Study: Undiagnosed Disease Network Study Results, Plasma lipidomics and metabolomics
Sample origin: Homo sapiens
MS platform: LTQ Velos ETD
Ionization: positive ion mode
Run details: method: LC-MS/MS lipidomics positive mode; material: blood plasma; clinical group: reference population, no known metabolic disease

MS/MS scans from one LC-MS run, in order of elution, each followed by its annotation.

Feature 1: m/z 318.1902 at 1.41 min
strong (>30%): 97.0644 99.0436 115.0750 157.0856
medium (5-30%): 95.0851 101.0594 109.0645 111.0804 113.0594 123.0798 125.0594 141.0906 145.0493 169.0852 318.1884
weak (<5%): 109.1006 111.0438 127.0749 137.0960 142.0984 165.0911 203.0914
C15H28NO6+; most likely C15H24O6 as [M+NH4]+. No structure assigned. (p = 0.93).
Annotated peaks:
  318.1884: C15H28NO6+ precursor
  203.0914: C9H15O5+
  169.0852: C9H13O3+
  157.0856: C8H13O3+
  145.0493: C6H9O4+
  141.0906: C8H13O2+
  125.0594: C7H9O2+
  123.0798: C8H11O+
  115.0750: C6H11O2+
  113.0594: C6H9O2+
  111.0804: C7H11O+
  111.0438: C6H7O2+
  109.0645: C7H9O+
  101.0594: C5H9O2+
  99.0436: C5H7O2+
  97.0644: C6H9O+
  95.0851: C7H11+

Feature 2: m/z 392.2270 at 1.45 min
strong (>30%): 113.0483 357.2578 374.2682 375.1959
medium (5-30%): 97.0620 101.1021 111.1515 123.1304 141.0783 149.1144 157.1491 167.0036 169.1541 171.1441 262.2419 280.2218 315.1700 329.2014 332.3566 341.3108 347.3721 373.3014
Unknown.

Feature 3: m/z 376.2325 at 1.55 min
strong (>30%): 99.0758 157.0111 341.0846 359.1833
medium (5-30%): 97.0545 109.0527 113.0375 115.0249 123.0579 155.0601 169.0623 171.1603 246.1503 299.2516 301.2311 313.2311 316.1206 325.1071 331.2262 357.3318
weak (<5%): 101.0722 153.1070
No annotation.

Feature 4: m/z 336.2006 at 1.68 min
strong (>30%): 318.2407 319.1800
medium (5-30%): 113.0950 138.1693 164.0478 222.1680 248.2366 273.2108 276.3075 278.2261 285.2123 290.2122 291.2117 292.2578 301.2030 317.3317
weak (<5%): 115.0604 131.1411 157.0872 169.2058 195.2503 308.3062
No confident match or formula.

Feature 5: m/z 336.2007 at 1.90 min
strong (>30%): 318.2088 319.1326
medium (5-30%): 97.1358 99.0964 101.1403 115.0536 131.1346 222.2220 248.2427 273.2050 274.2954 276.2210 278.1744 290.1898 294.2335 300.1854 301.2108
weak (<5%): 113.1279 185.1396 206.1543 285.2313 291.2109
No confident match or formula.

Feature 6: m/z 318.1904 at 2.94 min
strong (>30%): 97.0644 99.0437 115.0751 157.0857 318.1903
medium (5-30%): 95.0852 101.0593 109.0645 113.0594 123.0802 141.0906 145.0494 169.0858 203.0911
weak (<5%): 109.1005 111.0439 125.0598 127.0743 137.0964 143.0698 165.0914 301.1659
Ion formula C15H28NO6+; adduct and structure open. (p = 0.99).
Annotated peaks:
  318.1903: C15H28NO6+ precursor
  203.0911: C9H15O5+
  169.0858: C9H13O3+
  165.0914: C10H13O2+
  157.0857: C8H13O3+
  145.0494: C6H9O4+
  141.0906: C8H13O2+
  137.0964: C9H13O+
  127.0743: C7H11O2+
  125.0598: C7H9O2+
  123.0802: C8H11O+
  115.0751: C6H11O2+
  113.0594: C6H9O2+
  111.0439: C6H7O2+
  109.0645: C7H9O+
  101.0593: C5H9O2+
  99.0437: C5H7O2+
  97.0644: C6H9O+
  95.0852: C7H11+

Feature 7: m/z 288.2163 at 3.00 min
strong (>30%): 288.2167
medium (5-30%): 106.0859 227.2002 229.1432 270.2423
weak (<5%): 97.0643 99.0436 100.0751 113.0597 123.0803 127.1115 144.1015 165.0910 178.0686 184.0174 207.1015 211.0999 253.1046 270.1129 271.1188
Ion formula C15H30NO4+; adduct and structure open. (p = 1.00).
Annotated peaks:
  288.2167: C15H30NO4+ precursor
  229.1432: C12H21O4+
  227.2002: C14H27O2+
  144.1015: C7H14NO2+
  127.1115: C8H15O+
  123.0803: C8H11O+
  113.0597: C6H9O2+
  106.0859: C4H12NO2+
  100.0751: C5H10NO+
  99.0436: C5H7O2+

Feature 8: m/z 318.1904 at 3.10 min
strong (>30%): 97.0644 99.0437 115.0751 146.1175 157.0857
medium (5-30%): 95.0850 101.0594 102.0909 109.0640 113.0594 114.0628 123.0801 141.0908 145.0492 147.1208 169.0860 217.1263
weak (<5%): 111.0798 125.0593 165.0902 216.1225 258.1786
Ion formula C15H28NO6+; adduct and structure open. (p = 0.99).
Annotated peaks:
  216.1225: C10H18NO4+
  169.0860: C9H13O3+
  165.0902: C10H13O2+
  157.0857: C8H13O3+
  145.0492: C6H9O4+
  141.0908: C8H13O2+
  125.0593: C7H9O2+
  123.0801: C8H11O+
  115.0751: C6H11O2+
  113.0594: C6H9O2+
  111.0798: C7H11O+
  109.0640: C7H9O+
  101.0594: C5H9O2+
  99.0437: C5H7O2+
  97.0644: C6H9O+
  95.0850: C7H11+

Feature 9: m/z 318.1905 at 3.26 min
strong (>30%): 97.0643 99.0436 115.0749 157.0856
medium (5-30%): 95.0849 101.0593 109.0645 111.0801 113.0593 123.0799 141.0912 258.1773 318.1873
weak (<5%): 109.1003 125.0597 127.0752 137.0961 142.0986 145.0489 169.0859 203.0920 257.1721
C15H28NO6+; most likely C15H24O6 as [M+NH4]+. No structure assigned. (p = 0.92).
Annotated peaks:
  318.1873: C15H28NO6+ precursor
  157.0856: C8H13O3+
  145.0489: C6H9O4+
  141.0912: C8H13O2+
  137.0961: C9H13O+
  123.0799: C8H11O+
  115.0749: C6H11O2+
  113.0593: C6H9O2+
  111.0801: C7H11O+
  109.0645: C7H9O+
  101.0593: C5H9O2+
  99.0436: C5H7O2+
  97.0643: C6H9O+
  95.0849: C7H11+

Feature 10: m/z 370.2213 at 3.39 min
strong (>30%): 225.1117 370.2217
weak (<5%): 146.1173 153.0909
Best ion formula, uncertain: C19H32NO6+. (p = 0.70).
Annotated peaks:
  370.2217: C19H32NO6+ precursor
  225.1117: C12H17O4+
  146.1173: C7H16NO2+

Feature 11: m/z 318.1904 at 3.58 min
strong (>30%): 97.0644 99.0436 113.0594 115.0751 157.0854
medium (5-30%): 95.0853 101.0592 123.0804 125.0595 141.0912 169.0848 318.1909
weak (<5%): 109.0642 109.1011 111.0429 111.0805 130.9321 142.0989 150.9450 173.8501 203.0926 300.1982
C15H28NO6+; most likely C15H24O6 as [M+NH4]+. No structure assigned. (p = 0.92).
Annotated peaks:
  318.1909: C15H28NO6+ precursor
  169.0848: C9H13O3+
  157.0854: C8H13O3+
  141.0912: C8H13O2+
  125.0595: C7H9O2+
  123.0804: C8H11O+
  115.0751: C6H11O2+
  113.0594: C6H9O2+
  109.1011: C8H13+
  109.0642: C7H9O+
  101.0592: C5H9O2+
  99.0436: C5H7O2+
  97.0644: C6H9O+
  95.0853: C7H11+

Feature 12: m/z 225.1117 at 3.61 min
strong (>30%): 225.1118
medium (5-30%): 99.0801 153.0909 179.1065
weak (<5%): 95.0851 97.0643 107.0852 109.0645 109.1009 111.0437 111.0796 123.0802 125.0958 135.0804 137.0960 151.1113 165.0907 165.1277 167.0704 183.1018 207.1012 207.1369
Ion formula C12H17O4+; adduct and structure open. (p = 0.99).
Annotated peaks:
  225.1118: C12H17O4+ precursor
  207.1012: C12H15O3+
  183.1018: C10H15O3+
  179.1065: C11H15O2+
  167.0704: C9H11O3+
  165.0907: C10H13O2+
  153.0909: C9H13O2+
  151.1113: C10H15O+
  137.0960: C9H13O+
  135.0804: C9H11O+
  125.0958: C8H13O+
  123.0802: C8H11O+
  111.0796: C7H11O+
  111.0437: C6H7O2+
  109.1009: C8H13+
  109.0645: C7H9O+
  107.0852: C8H11+
  99.0801: C6H11O+
  97.0643: C6H9O+
  95.0851: C7H11+

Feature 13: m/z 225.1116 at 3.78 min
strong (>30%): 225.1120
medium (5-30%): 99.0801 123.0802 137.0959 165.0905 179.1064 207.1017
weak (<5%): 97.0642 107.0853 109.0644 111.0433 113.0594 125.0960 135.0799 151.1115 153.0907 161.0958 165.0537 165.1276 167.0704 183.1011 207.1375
C12H17O4+; most likely C12H16O4 as [M+H]+. No structure assigned. (p = 0.87).
Annotated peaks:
  225.1120: C12H17O4+ precursor
  207.1017: C12H15O3+
  183.1011: C10H15O3+
  179.1064: C11H15O2+
  167.0704: C9H11O3+
  165.0905: C10H13O2+
  165.0537: C9H9O3+
  161.0958: C11H13O+
  153.0907: C9H13O2+
  151.1115: C10H15O+
  137.0959: C9H13O+
  135.0799: C9H11O+
  125.0960: C8H13O+
  123.0802: C8H11O+
  113.0594: C6H9O2+
  111.0433: C6H7O2+
  109.0644: C7H9O+
  107.0853: C8H11+
  99.0801: C6H11O+
  97.0642: C6H9O+

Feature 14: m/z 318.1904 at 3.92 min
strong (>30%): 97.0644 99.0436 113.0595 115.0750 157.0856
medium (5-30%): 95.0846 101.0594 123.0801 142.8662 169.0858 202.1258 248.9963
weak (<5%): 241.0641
C15H28NO6+; most likely C15H24O6 as [M+NH4]+. No structure assigned. (p = 0.91).
Annotated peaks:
  169.0858: C9H13O3+
  157.0856: C8H13O3+
  123.0801: C8H11O+
  115.0750: C6H11O2+
  113.0595: C6H9O2+
  101.0594: C5H9O2+
  99.0436: C5H7O2+
  97.0644: C6H9O+
  95.0846: C7H11+

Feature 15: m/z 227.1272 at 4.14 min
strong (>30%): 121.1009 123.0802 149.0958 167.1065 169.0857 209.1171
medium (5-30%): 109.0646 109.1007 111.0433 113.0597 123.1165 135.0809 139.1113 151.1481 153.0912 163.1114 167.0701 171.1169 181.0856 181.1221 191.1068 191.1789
C12H19O4+; most likely C12H18O4 as [M+H]+. No structure assigned. (p = 0.82).
Annotated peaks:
  209.1171: C12H17O3+
  191.1068: C12H15O2+
  181.1221: C11H17O2+
  181.0856: C10H13O3+
  169.0857: C9H13O3+
  167.1065: C10H15O2+
  167.0701: C9H11O3+
  163.1114: C11H15O+
  153.0912: C9H13O2+
  149.0958: C10H13O+
  139.1113: C9H15O+
  135.0809: C9H11O+
  123.1165: C9H15+
  123.0802: C8H11O+
  121.1009: C9H13+
  113.0597: C6H9O2+
  111.0433: C6H7O2+
  109.1007: C8H13+
  109.0646: C7H9O+

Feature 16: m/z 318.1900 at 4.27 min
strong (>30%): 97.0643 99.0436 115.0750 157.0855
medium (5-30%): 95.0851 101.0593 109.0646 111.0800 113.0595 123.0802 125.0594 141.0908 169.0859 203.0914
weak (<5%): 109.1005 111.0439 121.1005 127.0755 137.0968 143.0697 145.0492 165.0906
C15H28NO6+; most likely C15H24O6 as [M+NH4]+. No structure assigned. (p = 0.93).
Annotated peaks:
  203.0914: C9H15O5+
  169.0859: C9H13O3+
  157.0855: C8H13O3+
  141.0908: C8H13O2+
  127.0755: C7H11O2+
  125.0594: C7H9O2+
  123.0802: C8H11O+
  121.1005: C9H13+
  115.0750: C6H11O2+
  113.0595: C6H9O2+
  111.0800: C7H11O+
  109.0646: C7H9O+
  101.0593: C5H9O2+
  99.0436: C5H7O2+
  97.0643: C6H9O+
  95.0851: C7H11+

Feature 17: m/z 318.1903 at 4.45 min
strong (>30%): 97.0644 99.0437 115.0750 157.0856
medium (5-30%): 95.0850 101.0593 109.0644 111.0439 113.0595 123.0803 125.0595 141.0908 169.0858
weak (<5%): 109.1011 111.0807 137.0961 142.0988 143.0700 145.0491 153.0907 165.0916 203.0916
Ion formula C15H28NO6+; adduct and structure open. (p = 0.98).
Annotated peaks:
  203.0916: C9H15O5+
  169.0858: C9H13O3+
  157.0856: C8H13O3+
  145.0491: C6H9O4+
  141.0908: C8H13O2+
  137.0961: C9H13O+
  125.0595: C7H9O2+
  123.0803: C8H11O+
  115.0750: C6H11O2+
  113.0595: C6H9O2+
  111.0807: C7H11O+
  111.0439: C6H7O2+
  109.0644: C7H9O+
  101.0593: C5H9O2+
  99.0437: C5H7O2+
  97.0644: C6H9O+
  95.0850: C7H11+

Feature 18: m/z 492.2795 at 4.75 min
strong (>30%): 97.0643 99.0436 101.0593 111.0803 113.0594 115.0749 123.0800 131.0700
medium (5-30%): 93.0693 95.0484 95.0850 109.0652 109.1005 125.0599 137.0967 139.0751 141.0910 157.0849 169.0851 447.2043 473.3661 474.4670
Ion formula C23H42NO10+; adduct and structure open. (p = 0.95).
Annotated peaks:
  169.0851: C9H13O3+
  157.0849: C8H13O3+
  141.0910: C8H13O2+
  139.0751: C8H11O2+
  137.0967: C9H13O+
  131.0700: C6H11O3+
  125.0599: C7H9O2+
  123.0800: C8H11O+
  115.0749: C6H11O2+
  113.0594: C6H9O2+
  111.0803: C7H11O+
  109.1005: C8H13+
  109.0652: C7H9O+
  101.0593: C5H9O2+
  99.0436: C5H7O2+
  97.0643: C6H9O+
  95.0850: C7H11+
  95.0484: C6H7O+
  93.0693: C7H9+

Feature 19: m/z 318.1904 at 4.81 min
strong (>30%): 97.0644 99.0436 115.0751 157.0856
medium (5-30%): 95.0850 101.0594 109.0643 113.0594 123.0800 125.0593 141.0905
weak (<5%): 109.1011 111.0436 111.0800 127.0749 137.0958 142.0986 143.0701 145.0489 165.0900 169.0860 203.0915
Ion formula C15H28NO6+; adduct and structure open. (p = 0.98).
Annotated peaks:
  203.0915: C9H15O5+
  169.0860: C9H13O3+
  157.0856: C8H13O3+
  145.0489: C6H9O4+
  141.0905: C8H13O2+
  137.0958: C9H13O+
  127.0749: C7H11O2+
  125.0593: C7H9O2+
  123.0800: C8H11O+
  115.0751: C6H11O2+
  113.0594: C6H9O2+
  109.1011: C8H13+
  109.0643: C7H9O+
  101.0594: C5H9O2+
  99.0436: C5H7O2+
  97.0644: C6H9O+
  95.0850: C7H11+

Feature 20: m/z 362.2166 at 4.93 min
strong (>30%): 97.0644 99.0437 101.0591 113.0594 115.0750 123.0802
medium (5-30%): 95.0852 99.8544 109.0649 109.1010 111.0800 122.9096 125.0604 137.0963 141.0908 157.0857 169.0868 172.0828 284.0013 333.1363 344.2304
Ion formula C17H32NO7+; adduct and structure open. (p = 0.97).
Chance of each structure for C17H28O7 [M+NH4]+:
  [6-oxo-6-(2-prop-2-enoyloxyethoxy)hexyl] 6-hydroxyhexanoate, C=CC(=O)OCCOC(=O)CCCCCOC(=O)CCCCCO (11%)
  C=CC(=O)OCCCOC(C1COC(C)(C)O1)C1COC(C)(C)O1 (4%)
  not listed (85%)
Annotated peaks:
  157.0857: C8H13O3+
  141.0908: C8H13O2+
  137.0963: C9H13O+
  125.0604: C7H9O2+
  123.0802: C8H11O+
  115.0750: C6H11O2+
  113.0594: C6H9O2+
  111.0800: C7H11O+
  109.1010: C8H13+
  109.0649: C7H9O+
  101.0591: C5H9O2+
  99.0437: C5H7O2+
  97.0644: C6H9O+
  95.0852: C7H11+

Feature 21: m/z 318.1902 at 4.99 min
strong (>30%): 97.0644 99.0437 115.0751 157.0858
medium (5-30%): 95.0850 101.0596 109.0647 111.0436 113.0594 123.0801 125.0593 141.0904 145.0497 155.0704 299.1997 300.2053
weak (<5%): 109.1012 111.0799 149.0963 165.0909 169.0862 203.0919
C15H28NO6+; most likely C15H24O6 as [M+NH4]+. No structure assigned. (p = 0.92).
Annotated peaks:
  203.0919: C9H15O5+
  169.0862: C9H13O3+
  157.0858: C8H13O3+
  155.0704: C8H11O3+
  145.0497: C6H9O4+
  141.0904: C8H13O2+
  125.0593: C7H9O2+
  123.0801: C8H11O+
  115.0751: C6H11O2+
  113.0594: C6H9O2+
  111.0799: C7H11O+
  111.0436: C6H7O2+
  109.1012: C8H13+
  109.0647: C7H9O+
  101.0596: C5H9O2+
  99.0437: C5H7O2+
  97.0644: C6H9O+
  95.0850: C7H11+

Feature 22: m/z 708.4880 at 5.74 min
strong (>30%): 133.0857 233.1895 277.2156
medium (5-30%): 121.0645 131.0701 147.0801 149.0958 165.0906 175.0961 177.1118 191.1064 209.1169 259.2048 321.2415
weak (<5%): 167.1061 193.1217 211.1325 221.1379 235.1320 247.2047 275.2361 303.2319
C36H70NO12+; most likely C36H66O12 as [M+NH4]+. No structure assigned. (p = 0.90).
Chance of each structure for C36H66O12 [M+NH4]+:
  Octoxynol-11, CC(C)(C)CC(C)(C)c1ccc(OCCOCCOCCOCCOCCOCCOCCOCCOCCOCCOCCO)cc1 (44%)
  CCCCCCCCc1ccc(OCCOCCOCCOCCOCCOCCOCCOCCOCCOCCOCCO)cc1 (20%)
  not listed (36%)
Annotated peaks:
  321.2415: C20H33O3+
  277.2156: C18H29O2+
  275.2361: C19H31O+
  259.2048: C18H27O+
  233.1895: C16H25O+
  211.1325: C12H19O3+
  209.1169: C12H17O3+
  191.1064: C12H15O2+
  177.1118: C8H17O4+
  175.0961: C8H15O4+
  165.0906: C10H13O2+
  149.0958: C10H13O+
  147.0801: C10H11O+
  133.0857: C6H13O3+
  131.0701: C6H11O3+
  121.0645: C8H9O+

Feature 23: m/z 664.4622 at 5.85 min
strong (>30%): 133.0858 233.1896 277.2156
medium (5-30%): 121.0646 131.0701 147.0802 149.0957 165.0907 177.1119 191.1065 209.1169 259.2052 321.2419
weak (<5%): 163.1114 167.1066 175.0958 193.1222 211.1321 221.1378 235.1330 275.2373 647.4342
C34H66NO11+; most likely C34H62O11 as [M+NH4]+. No structure assigned. Likely class: Benzene and substituted derivatives. (p = 0.97).
Chance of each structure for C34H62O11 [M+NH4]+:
  Oxtoxynol-10, CC(C)(C)CC(C)(C)c1ccc(OCCOCCOCCOCCOCCOCCOCCOCCOCCOCCO)cc1 (47%)
  CCCCCCCCc1ccc(OCCOCCOCCOCCOCCOCCOCCOCCOCCOCCO)cc1 (9%)
  CCCCCC(C)(C)c1ccc(OCCOCCOCCOCCOCCOCCOCCOCCOCCOCCO)cc1 (3%)
  not listed (41%)
Annotated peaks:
  321.2419: C20H33O3+
  277.2156: C18H29O2+
  259.2052: C18H27O+
  233.1896: C16H25O+
  221.1378: C10H21O5+
  209.1169: C12H17O3+
  191.1065: C12H15O2+
  177.1119: C8H17O4+
  175.0958: C8H15O4+
  165.0907: C10H13O2+
  149.0957: C10H13O+
  147.0802: C10H11O+
  133.0858: C6H13O3+
  131.0701: C6H11O3+
  121.0646: C8H9O+

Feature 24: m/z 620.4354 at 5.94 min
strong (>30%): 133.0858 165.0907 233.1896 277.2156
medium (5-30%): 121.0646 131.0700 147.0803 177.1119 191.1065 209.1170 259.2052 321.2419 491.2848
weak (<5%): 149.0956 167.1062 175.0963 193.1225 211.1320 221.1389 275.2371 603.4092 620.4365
C32H62NO10+; most likely C32H58O10 as [M+NH4]+. No structure assigned. Likely class: Benzene and substituted derivatives. (p = 1.00).
Chance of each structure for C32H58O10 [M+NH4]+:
  Igepal CA, CC(C)(C)CC(C)(C)c1ccc(OCCOCCOCCOCCOCCOCCOCCOCCOCCO)cc1 (44%)
  CCCCCCCCc1ccc(OCCOCCOCCOCCOCCOCCOCCOCCOCCO)cc1 (14%)
  not listed (42%)
Annotated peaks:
  620.4365: C32H62NO10+ precursor
  603.4092: C32H59O10+
  491.2848: C24H43O10+
  321.2419: C20H33O3+
  277.2156: C18H29O2+
  259.2052: C18H27O+
  233.1896: C16H25O+
  221.1389: C10H21O5+
  209.1170: C12H17O3+
  191.1065: C12H15O2+
  177.1119: C8H17O4+
  175.0963: C8H15O4+
  165.0907: C10H13O2+
  149.0956: C10H13O+
  147.0803: C10H11O+
  133.0858: C6H13O3+
  131.0700: C6H11O3+
  121.0646: C8H9O+

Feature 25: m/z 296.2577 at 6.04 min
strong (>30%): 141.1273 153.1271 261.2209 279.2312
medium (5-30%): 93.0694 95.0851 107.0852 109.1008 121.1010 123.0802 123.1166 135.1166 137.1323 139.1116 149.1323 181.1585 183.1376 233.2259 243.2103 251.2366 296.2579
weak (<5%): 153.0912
Ion formula C18H34NO2+; adduct and structure open. (p = 0.99).
Annotated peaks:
  296.2579: C18H34NO2+ precursor
  279.2312: C18H31O2+
  261.2209: C18H29O+
  251.2366: C17H31O+
  243.2103: C18H27+
  233.2259: C17H29+
  183.1376: C11H19O2+
  181.1585: C12H21O+
  153.1271: C10H17O+
  153.0912: C9H13O2+
  149.1323: C11H17+
  141.1273: C9H17O+
  139.1116: C9H15O+
  137.1323: C10H17+
  135.1166: C10H15+
  123.1166: C9H15+
  123.0802: C8H11O+
  121.1010: C9H13+
  109.1008: C8H13+
  107.0852: C8H11+
  95.0851: C7H11+
  93.0694: C7H9+
